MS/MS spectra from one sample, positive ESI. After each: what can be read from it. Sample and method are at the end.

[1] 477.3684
(81.070, 13) [C6H9+] | (84.081, 23) [C5H10N+] | (86.096, 14) [C5H12N+] | (93.070, 7) [C7H9+] | (95.085, 12) [C7H11+] | (104.107, 22) [C5H14NO+] | (107.085, 9) [C8H11+] | (109.101, 10) [C8H13+] | (119.085, 5) [C9H11+] | (121.101, 8) [C9H13+] | (123.117, 9) [C9H15+] | (128.070, 5) [C6H10NO2+] | (133.101, 9) [C10H13+] | (135.117, 9) [C10H15+] | (147.117, 9) [C11H15+] | (149.133, 8) [C11H17+] | (159.116, 5) [C12H15+] | (161.133, 8) [C12H17+] | (166.159, 11) [C11H20N+] | (175.148, 5) [C13H19+] | (176.143, 5) [C12H18N+] | (178.159, 10) [C12H20N+] | (184.073, 10) [C9H12O4+•] | (187.148, 5) [C14H19+] | (189.163, 5) [C14H21+] | (204.174, 5) [C14H22N+] | (215.179, 7) [C16H23+] | (280.227, 5) [C17H30NO2+] | (348.290, 20) [C22H38NO2+] | (350.305, 25) [C22H40NO2+] | (379.335, 9) | (416.353, 23) [C27H46NO2+] | (433.379, 26) [C27H49N2O2+] | (459.361, 12) | (460.344, 11) [C28H46NO4+] | (477.368, 100) [C28H49N2O4+ precursor]
What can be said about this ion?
Formula only (level 4): C28H48N2O4, [M+H]+. tR 5.4 min.

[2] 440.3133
(60.081, 4) | (75.044, 1) | (86.096, 11) [C5H12N+] | (104.107, 100) [C5H14NO+] | (125.000, 6) [C2H6O4P+] | (184.073, 14) [C5H15NO4P+] | (440.314, 12) [C21H47NO6P+ precursor]
What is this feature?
Likely formula C21H46NO6P ([M+H]+, ion C21H47NO6P+). Likely class: Glycerophospholipids. tR 5.4 min.

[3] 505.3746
(67.054, 3) | (70.065, 12) [C4H8N+] | (72.081, 13) [C4H10N+] | (79.054, 3) | (81.070, 3) | (86.097, 3) | (93.070, 5) [C7H9+] | (95.086, 6) [C7H11+] | (97.076, 7) [C5H9N2+] | (104.107, 4) [C5H14NO+] | (105.070, 4) | (107.085, 3) | (112.087, 13) [C5H10N3+] | (114.103, 100) [C5H12N3+] | (119.086, 4) | (121.101, 3) | (131.085, 3) | (133.101, 3) | (135.116, 3) | (143.086, 2) | (145.101, 4) | (147.116, 4) | (148.003, 2) | (159.117, 3) | (161.133, 3) | (171.117, 2) | (201.164, 3) | (218.190, 5) [C15H24N+] | (332.259, 3) | (348.290, 12) [C22H38NO2+] | (350.305, 7) [C22H40NO2+] | (402.336, 21) [C26H44NO2+] | (444.359, 7) [C27H46N3O2+] | (461.385, 54) [C27H49N4O2+] | (487.365, 3) | (505.377, 4) [C28H49N4O4+ precursor]
Annotation?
C28H49N4O4+ fits the precursor and fragments; [M+H]+ of C28H48N4O4. Structure not assigned. tR 5.5 min.

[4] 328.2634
(55.055, 4) [C4H7+] | (67.055, 14) [C5H7+] | (69.070, 4) [C5H9+] | (79.054, 12) [C6H7+] | (81.070, 12) [C6H9+] | (85.052, 4) | (86.060, 3) [C4H8NO+] | (91.054, 11) [C7H7+] | (93.070, 13) [C7H9+] | (95.085, 7) [C7H11+] | (98.060, 26) [C5H8NO+] | (105.070, 9) [C8H9+] | (107.086, 6) [C8H11+] | (109.101, 3) [C8H13+] | (110.096, 3) [C7H12N+] | (112.076, 2) [C6H10NO+] | (117.070, 4) [C9H9+] | (119.086, 6) [C9H11+] | (121.101, 3) [C9H13+] | (124.075, 2) [C7H10NO+] | (125.083, 2) | (126.091, 1) [C7H12NO+] | (131.086, 4) [C10H11+] | (133.101, 4) [C10H13+] | (138.092, 3) [C8H12NO+] | (143.085, 2) [C11H11+] | (145.101, 3) [C11H13+] | (147.116, 2) [C11H15+] | (152.107, 3) [C9H14NO+] | (157.101, 2) [C12H13+] | (159.117, 2) [C12H15+] | (161.132, 2) [C12H17+] | (164.107, 2) [C10H14NO+] | (166.123, 2) [C10H16NO+] | (192.139, 1) [C12H18NO+] | (328.264, 100) [C22H34NO+ precursor]
Which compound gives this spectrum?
Ion formula probably C22H34NO+. tR 5.5 min.

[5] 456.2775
(67.055, 4) | (69.070, 6) [C5H9+] | (71.086, 3) | (81.070, 10) [C6H9+] | (83.086, 3) | (91.054, 2) | (93.070, 5) [C7H9+] | (95.085, 8) [C7H11+] | (104.107, 4) [C5H14NO+] | (105.070, 4) [C8H9+] | (107.086, 6) [C8H11+] | (109.065, 5) [C7H9O+] | (109.101, 4) [C8H13+] | (119.085, 5) [C9H11+] | (121.101, 4) [C9H13+] | (123.080, 13) [C8H11O+] | (123.117, 3) | (126.022, 43) [C2H8NO3S+] | (133.101, 5) [C10H13+] | (135.117, 2) | (145.101, 3) | (147.117, 5) [C11H15+] | (159.117, 3) | (165.128, 3) | (177.127, 5) [C12H17O+] | (179.143, 65) [C12H19O+] | (233.190, 4) [C16H25O+] | (263.200, 6) [C17H27O2+] | (275.200, 5) [C18H27O2+] | (303.268, 17) [C21H35O+] | (313.253, 3) | (330.278, 7) | (331.263, 100) [C22H35O2+] | (400.215, 3) | (438.267, 7) [C24H40NO4S+] | (456.277, 90) [C24H42NO5S+ precursor]
Which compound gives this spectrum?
Likely formula C24H41NO5S ([M+H]+, ion C24H42NO5S+). tR 5.5 min.
Chance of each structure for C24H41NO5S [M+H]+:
- CCCCCc1oc(C=CCCCCCCCCC(=O)NCCS(=O)(=O)O)c(C)c1C (in silico) (22%)
- none of these (78%)

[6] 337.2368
(55.055, 11) [C4H7+] | (67.055, 19) [C5H7+] | (69.070, 13) [C5H9+] | (71.049, 14) | (79.054, 12) [C6H7+] | (81.070, 31) [C6H9+] | (83.086, 11) [C6H11+] | (91.054, 12) [C7H7+] | (93.070, 25) [C7H9+] | (95.085, 30) [C7H11+] | (105.070, 13) [C8H9+] | (107.086, 27) [C8H11+] | (109.101, 17) [C8H13+] | (111.044, 15) | (119.086, 16) [C9H11+] | (121.101, 26) [C9H13+] | (125.096, 13) [C8H13O+] | (133.101, 22) [C10H13+] | (135.117, 25) [C10H15+] | (147.117, 22) [C11H15+] | (149.096, 42) [C10H13O+] | (149.132, 17) [C11H17+] | (151.112, 43) [C10H15O+] | (153.091, 27) [C9H13O2+] | (161.133, 12) [C12H17+] | (163.112, 29) [C11H15O+] | (165.127, 15) [C11H17O+] | (175.112, 11) [C12H15O+] | (177.127, 24) [C12H17O+] | (189.127, 12) [C13H17O+] | (249.185, 12) | (263.202, 12) | (273.221, 13) [C19H29O+] | (301.216, 87) [C20H29O2+] | (319.226, 100) [C20H31O3+] | (337.236, 72) [C20H33O4+ precursor]
Best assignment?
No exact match. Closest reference: FA 18:2;O3 ([M+H-2H2O]+ 293.2111), shifted by +44.0262 (+C2H4O). Ion formula C20H33O4+. Treat the relationship as a lead only. tR 5.6 min.

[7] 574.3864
(60.081, 5) [C3H10N+] | (86.096, 14) [C5H12N+] | (104.107, 100) [C5H14NO+] | (125.000, 5) [C2H6O4P+] | (179.143, 1) | (184.073, 15) [C5H15NO4P+] | (574.388, 8) [C30H57NO7P+ precursor]
Annotation?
Likely formula C30H56NO7P ([M+H]+, ion C30H57NO7P+). Likely class: Glycerophospholipids. tR 5.6 min.

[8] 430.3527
(55.055, 2) | (57.070, 4) [C4H9+] | (60.081, 11) [C3H10N+] | (67.055, 5) [C5H7+] | (69.070, 4) | (71.086, 4) [C5H11+] | (79.054, 6) [C6H7+] | (81.070, 6) [C6H9+] | (83.086, 3) | (84.081, 100) [C5H10N+] | (85.028, 82) [C4H5O2+] | (85.101, 3) | (91.054, 7) [C7H7+] | (93.070, 8) [C7H9+] | (95.085, 7) [C7H11+] | (97.101, 2) | (101.107, 2) | (105.070, 4) [C8H9+] | (107.086, 4) | (109.101, 4) | (117.070, 4) | (119.086, 6) [C9H11+] | (121.101, 5) [C9H13+] | (128.070, 3) | (129.102, 43) | (130.086, 42) [C6H12NO2+] | (131.085, 6) [C10H11+] | (133.101, 4) [C10H13+] | (135.117, 3) | (144.102, 3) | (145.101, 4) | (147.113, 19) | (157.050, 3) | (159.117, 2) | (201.163, 3) | (430.352, 60) [C24H48NO5+ precursor]
Best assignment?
Lipid: CAR 17:0;O (C24H47NO5, [M+H]+). The places of the oxygens and of any double bond are not determined. tR 5.6 min.

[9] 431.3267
(55.055, 1) | (56.050, 1) | (67.055, 4) | (69.070, 1) | (79.054, 5) [C6H7+] | (81.070, 3) [C6H9+] | (84.081, 100) [C5H10N+] | (91.054, 6) [C7H7+] | (93.070, 6) [C7H9+] | (95.086, 5) [C7H11+] | (97.065, 1) | (101.107, 3) | (105.070, 3) [C8H9+] | (107.086, 3) [C8H11+] | (109.101, 2) [C8H13+] | (117.070, 4) [C9H9+] | (119.086, 4) [C9H11+] | (121.101, 2) [C9H13+] | (128.071, 4) | (129.070, 1) [C10H9+] | (129.102, 48) [C6H13N2O+] | (130.086, 41) [C6H12NO2+] | (131.085, 6) [C10H11+] | (133.101, 3) [C10H13+] | (135.117, 1) [C10H15+] | (143.086, 1) [C11H11+] | (145.101, 3) [C11H13+] | (147.113, 20) [C6H15N2O2+] | (159.117, 3) [C12H15+] | (161.132, 1) [C12H17+] | (173.133, 2) [C13H17+] | (187.148, 1) [C14H19+] | (201.164, 2) [C15H21+] | (431.327, 27) [C26H43N2O3+ precursor]
Best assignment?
Lipid FA 20:5 amide of lysine (C26H42N2O3, [M+H]+), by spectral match. The chain is known only by its carbons and double bonds. (N-acyl amide). tR 5.7 min.

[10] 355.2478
(55.055, 4) | (69.070, 4) | (81.070, 15) [C6H9+] | (93.070, 5) [C7H9+] | (95.086, 10) [C7H11+] | (103.075, 5) [C5H11O2+] | (105.070, 4) [C8H9+] | (107.086, 5) [C8H11+] | (109.065, 6) [C7H9O+] | (109.101, 5) [C8H13+] | (111.044, 15) [C6H7O2+] | (119.085, 5) [C9H11+] | (121.101, 4) [C9H13+] | (125.060, 4) [C7H9O2+] | (133.101, 6) [C10H13+] | (135.117, 8) [C10H15+] | (137.060, 100) [C8H9O2+] | (143.086, 4) [C11H11+] | (147.117, 9) [C11H15+] | (149.096, 5) [C10H13O+] | (149.133, 7) [C11H17+] | (157.102, 5) [C12H13+] | (161.097, 8) [C11H13O+] | (161.133, 6) [C12H17+] | (163.112, 4) | (171.117, 4) [C13H15+] | (175.112, 8) [C12H15O+] | (179.107, 4) [C11H15O2+] | (185.133, 5) [C14H17+] | (193.123, 4) | (199.148, 4) | (217.195, 10) [C16H25+] | (227.179, 5) [C17H23+] | (245.190, 18) [C17H25O+] | (263.201, 20) [C17H27O2+] | (309.224, 4)
Best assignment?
Likely formula C20H34O5 ([M+H]+, ion C20H35O5+). tR 5.7 min.

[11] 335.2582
(67.055, 4) [C5H7+] | (69.070, 6) [C5H9+] | (79.054, 3) [C6H7+] | (81.070, 13) [C6H9+] | (83.086, 3) [C6H11+] | (93.070, 9) [C7H9+] | (95.086, 10) [C7H11+] | (105.070, 10) [C8H9+] | (107.086, 8) [C8H11+] | (109.065, 13) [C7H9O+] | (109.101, 4) [C8H13+] | (119.086, 9) [C9H11+] | (121.065, 5) [C8H9O+] | (121.101, 6) [C9H13+] | (123.080, 3) [C8H11O+] | (123.117, 3) [C9H15+] | (131.086, 4) [C10H11+] | (133.101, 7) [C10H13+] | (135.081, 4) [C9H11O+] | (135.117, 6) [C10H15+] | (145.101, 4) [C11H13+] | (147.117, 10) [C11H15+] | (149.132, 6) [C11H17+] | (159.117, 4) [C12H15+] | (161.133, 7) [C12H17+] | (163.112, 3) [C11H15O+] | (165.127, 11) [C11H17O+] | (173.132, 3) [C13H17+] | (177.127, 6) [C12H17O+] | (187.148, 3) [C14H19+] | (271.242, 6) [C20H31+] | (279.196, 3) | (289.253, 38) [C20H33O+] | (299.236, 3) [C21H31O+] | (317.248, 100) [C21H33O2+] | (335.258, 15) [C21H35O3+ precursor]
Which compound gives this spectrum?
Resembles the [M+H-2H2O]+ spectrum of FA 18:2;O3 (m/z 293.2111); the precursor differs by +C3H6. That gives C21H35O3+. Likely change: C3H6 more (longer chain). The formula is firmer than the structure. tR 5.7 min.

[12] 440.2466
(58.066, 3) | (67.055, 3) | (81.070, 3) | (91.054, 2) | (93.070, 3) | (95.086, 3) | (105.070, 3) | (107.086, 3) | (109.101, 4) | (117.070, 3) | (119.086, 4) | (121.101, 4) | (131.086, 4) | (133.101, 5) [C10H13+] | (135.117, 5) [C10H15+] | (138.022, 28) [C3H8NO3S+] | (145.101, 4) | (147.117, 3) | (149.096, 2) | (156.033, 100) [C3H10NO4S+] | (159.117, 4) | (161.133, 3) | (171.117, 2) | (173.133, 4) [C13H17+] | (175.148, 5) [C13H19+] | (183.117, 2) | (187.148, 6) [C14H19+] | (197.132, 2) | (201.164, 7) [C15H21+] | (243.211, 3) | (257.226, 3) | (267.211, 9) [C20H27+] | (285.221, 19) [C20H29O+] | (326.269, 4) [C19H36NO3+] | (422.236, 2) | (440.247, 14) [C23H38NO5S+ precursor]
Best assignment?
Likely formula C23H37NO5S ([M+H]+, ion C23H38NO5S+). tR 5.7 min.

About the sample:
Source given for the study: environmental samples
Instrument: Q Exactive
Sample: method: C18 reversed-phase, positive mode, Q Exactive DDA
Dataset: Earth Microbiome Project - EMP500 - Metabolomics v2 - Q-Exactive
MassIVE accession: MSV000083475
